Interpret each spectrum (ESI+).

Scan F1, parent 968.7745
x=67.0551 y=827 (C5H7+) | x=79.0551 y=517 (C6H7+) | x=81.0707 y=999 (C6H9+) | x=91.0549 y=718 (C7H7+) | x=93.0706 y=542 (C7H9+) | x=95.0863 y=710 (C7H11+) | x=105.0706 y=475 (C8H9+) | x=107.0861 y=310 (C8H11+) | x=109.1019 y=317 (C8H13+) | x=119.0861 y=440 (C9H11+) | x=131.0860 y=329 (C10H11+) | x=133.1016 y=310 (C10H13+) | x=623.5047 y=510 (C41H67O4+) | x=647.5044 y=390 (C43H67O4+)
Identity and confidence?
triacylglycerol; TG 60:12; C63H98O6; [M+NH4]+. RT = 15.5 min

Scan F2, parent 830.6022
x=59.0613 y=259 | x=67.0552 y=155 (C5H7+) | x=69.0706 y=100 (C5H9+) | x=81.0707 y=257 (C6H9+) | x=83.0863 y=96 (C6H11+) | x=86.0972 y=100 (C5H12N+) | x=95.0862 y=284 (C7H11+) | x=109.1017 y=163 (C8H13+) | x=159.1172 y=186 (C12H15+) | x=184.0738 y=596 | x=367.3365 y=202 (C27H43+) | x=399.3630 y=999 (C28H47O+) | x=400.3664 y=460 | x=533.4568 y=170 (C34H61O4+)
What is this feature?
The ion is best explained as C49H85NO7P+. RT = 15.7 min

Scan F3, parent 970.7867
x=79.0551 y=597 (C6H7+) | x=81.0706 y=999 (C6H9+) | x=91.0549 y=911 (C7H7+) | x=93.0705 y=646 (C7H9+) | x=95.0862 y=774 (C7H11+) | x=105.0704 y=501 (C8H9+) | x=107.0861 y=351 (C8H11+) | x=117.0702 y=340 (C9H9+) | x=119.0860 y=391 (C9H11+) | x=121.1016 y=355 (C9H13+) | x=133.1015 y=374 (C10H13+) | x=184.0736 y=642 | x=625.5178 y=529 | x=649.5212 y=489 (C43H69O4+)
Annotation?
Formula only (level 4): ion C63H104NO6+; adduct uncertain. RT = 15.7 min

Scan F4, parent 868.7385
x=67.0551 y=755 (C5H7+) | x=69.0707 y=429 (C5H9+) | x=79.0551 y=403 (C6H7+) | x=81.0707 y=986 (C6H9+) | x=88.1128 y=621 (C5H14N+) | x=91.0549 y=409 (C7H7+) | x=93.0706 y=588 (C7H9+) | x=95.0862 y=999 (C7H11+) | x=107.0861 y=421 (C8H11+) | x=109.1018 y=508 (C8H13+) | x=121.1016 y=445 (C9H13+) | x=367.3363 y=442 (C27H43+) | x=399.3625 y=445 (C28H47O+) | x=573.4896 y=579 (C37H65O4+)
What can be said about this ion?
Formula only (level 4): ion C55H98NO6+; adduct uncertain. RT = 15.7 min

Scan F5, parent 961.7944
x=81.0705 y=54 (C6H9+) | x=84.9117 y=88 | x=88.1129 y=999 (C5H14N+) | x=89.1162 y=72 | x=91.9270 y=197 | x=91.9335 y=332 | x=95.0863 y=66 (C7H11+) | x=147.1542 y=67 | x=158.2054 y=53 | x=308.3022 y=55 | x=356.2787 y=75
Best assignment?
The ion is C61H105N2O6+. This ion alone may not settle the call. RT = 15.8 min

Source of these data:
Species: Homo sapiens
MS platform: Q-Exactive
Preparation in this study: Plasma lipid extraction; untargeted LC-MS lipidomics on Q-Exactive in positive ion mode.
Method: positive mode LC-MS, Q-Exactive
Clinical group: early-stage lung cancer
Material: plasma
Data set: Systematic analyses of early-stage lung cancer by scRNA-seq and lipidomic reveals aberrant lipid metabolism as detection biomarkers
